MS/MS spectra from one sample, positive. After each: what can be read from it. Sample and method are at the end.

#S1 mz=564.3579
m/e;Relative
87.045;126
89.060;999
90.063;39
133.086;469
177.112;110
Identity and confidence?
Formula C24H50O13, ion [M+NH4]+. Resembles dodecaethylene glycol (OCCOCCOCCOCCOCCOCCOCCOCCOCCOCCOCCOCCO) but not peak for peak; possibly an isomer. Class: Organic oxygen compounds / Organooxygen compounds. tR 9.6 min.
Annotated peaks: 87.045 C4H7O2+; 89.060 C4H9O2+; 133.086 C6H13O3+; 177.112 C8H17O4+

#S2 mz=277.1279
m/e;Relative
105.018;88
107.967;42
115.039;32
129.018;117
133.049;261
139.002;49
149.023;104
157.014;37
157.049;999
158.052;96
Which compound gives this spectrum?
[M+H]+ of Triethyl citrate (C12H20O7); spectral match. CCOC(=O)CC(O)(CC(=O)OCC)C(=O)OCC. Belongs to Carboxylic acids and derivatives. tR 13.4 min.
Annotated peaks: 105.018 C3H5O4+; 115.039 C5H7O3+; 129.018 C5H5O4+; 133.049 C5H9O4+; 157.049 C7H9O4+

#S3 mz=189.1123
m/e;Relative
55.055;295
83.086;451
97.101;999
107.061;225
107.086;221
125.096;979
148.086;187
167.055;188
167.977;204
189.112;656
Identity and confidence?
Level 3: C9H16O4 | [M+H]+ | Azelaic acid or isomer | O=C(O)CCCCCCCC(=O)O Shorthand FA 9:1;O2. Belongs to Fatty Acyls. tR 11.2 min.
Annotated peaks: 55.055 C4H7+; 83.086 C6H11+; 97.101 C7H13+; 107.086 C8H11+; 125.096 C8H13O+; 189.112 precursor

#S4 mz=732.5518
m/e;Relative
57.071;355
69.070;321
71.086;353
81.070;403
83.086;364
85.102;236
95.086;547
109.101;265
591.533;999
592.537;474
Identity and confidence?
The ion is best explained as C40H79NO8P+. tR 13.0 min.
Annotated peaks: 57.071 C4H9+; 69.070 C5H9+; 71.086 C5H11+; 81.070 C6H9+; 83.086 C6H11+; 85.102 C6H13+; 95.086 C7H11+; 109.101 C8H13+

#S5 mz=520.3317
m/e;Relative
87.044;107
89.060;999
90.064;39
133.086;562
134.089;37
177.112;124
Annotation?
[M+NH4]+, C22H46O12, OCCOCCOCCOCCOCCOCCOCCOCCOCCOCCOCCO, undecaethylene glycol [level 2]. tR 9.5 min.
Annotated peaks: 87.044 C4H7O2+; 89.060 C4H9O2+; 133.086 C6H13O3+

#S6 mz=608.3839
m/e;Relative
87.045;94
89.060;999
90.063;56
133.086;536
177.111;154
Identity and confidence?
Formula C26H54O14, ion [M+NH4]+. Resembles HO-PEG13-OH (OCCOCCOCCOCCOCCOCCOCCOCCOCCOCCOCCOCCOCCO) but not peak for peak; possibly an isomer. tR 9.7 min.
Annotated peaks: 87.045 C4H7O2+; 89.060 C4H9O2+; 133.086 C6H13O3+

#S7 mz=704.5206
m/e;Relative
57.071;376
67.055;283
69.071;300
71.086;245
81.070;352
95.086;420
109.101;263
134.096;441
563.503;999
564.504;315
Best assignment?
The ion is best explained as C38H75NO8P+. tR 13.8 min.
Annotated peaks: 57.071 C4H9+; 67.055 C5H7+; 69.071 C5H9+; 71.086 C5H11+; 81.070 C6H9+; 95.086 C7H11+; 109.101 C8H13+; 134.096 C9H12N+; 563.503 C36H67O4+

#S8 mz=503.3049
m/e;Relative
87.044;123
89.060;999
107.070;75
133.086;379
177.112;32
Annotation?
Neutral formula C22H46O12 ([M+H]+); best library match undecaethylene glycol, SMILES OCCOCCOCCOCCOCCOCCOCCOCCOCCOCCOCCO. tR 9.5 min.
Annotated peaks: 87.044 C4H7O2+; 89.060 C4H9O2+; 107.070 C4H11O3+; 133.086 C6H13O3+; 177.112 C8H17O4+

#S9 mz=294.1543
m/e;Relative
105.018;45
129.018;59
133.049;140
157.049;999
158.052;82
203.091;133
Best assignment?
[M+NH4]+, C12H20O7, CCOC(=O)CC(O)(CC(=O)OCC)C(=O)OCC, Triethyl citrate [level 2]. (Organic acids and derivatives > Carboxylic acids and derivatives). tR 13.4 min.
Annotated peaks: 105.018 C3H5O4+; 129.018 C5H5O4+; 133.049 C5H9O4+; 157.049 C7H9O4+

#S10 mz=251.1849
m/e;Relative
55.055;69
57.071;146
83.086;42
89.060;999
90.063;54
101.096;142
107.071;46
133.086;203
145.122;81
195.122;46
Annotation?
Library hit: Tetraethyleneglycol monobutyl ether; C12H26O5; [M+H]+; CCCCOCCOCCOCCOCCO. tR 11.6 min.
Annotated peaks: 55.055 C4H7+; 57.071 C4H9+; 83.086 C6H11+; 89.060 C4H9O2+; 101.096 C6H13O+; 107.071 C4H11O3+; 133.086 C6H13O3+; 145.122 C8H17O2+

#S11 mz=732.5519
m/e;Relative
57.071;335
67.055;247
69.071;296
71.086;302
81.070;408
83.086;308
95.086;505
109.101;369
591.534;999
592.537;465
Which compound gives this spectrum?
Precursor ion composition C40H79NO8P+; no structure assigned. tR 12.6 min.
Annotated peaks: 57.071 C4H9+; 67.055 C5H7+; 69.071 C5H9+; 71.086 C5H11+; 81.070 C6H9+; 83.086 C6H11+; 95.086 C7H11+; 109.101 C8H13+; 591.534 C38H71O4+

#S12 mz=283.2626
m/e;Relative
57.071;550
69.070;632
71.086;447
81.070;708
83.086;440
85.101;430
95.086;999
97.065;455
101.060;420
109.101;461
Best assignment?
C18H34O2, [M+H]+: FA 18:1 or an isomer (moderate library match). tR 13.4 min.
Annotated peaks: 57.071 C4H9+; 69.070 C5H9+; 71.086 C5H11+; 81.070 C6H9+; 83.086 C6H11+; 85.101 C6H13+; 95.086 C7H11+; 97.065 C6H9O+; 109.101 C8H13+

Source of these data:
Source: Streptomyces griseoflavus
Mass spectrometer: Q Exactive
Preparation in this study: LC-purified hormaomycin analysed on a Q Exactive mass spectrometer.
Method: Q Exactive
Material: hormaomycin (LC purified)
Strain: W384
Run type: standard
Title: hormaomycin (Streptomyces griseoflavus W384)
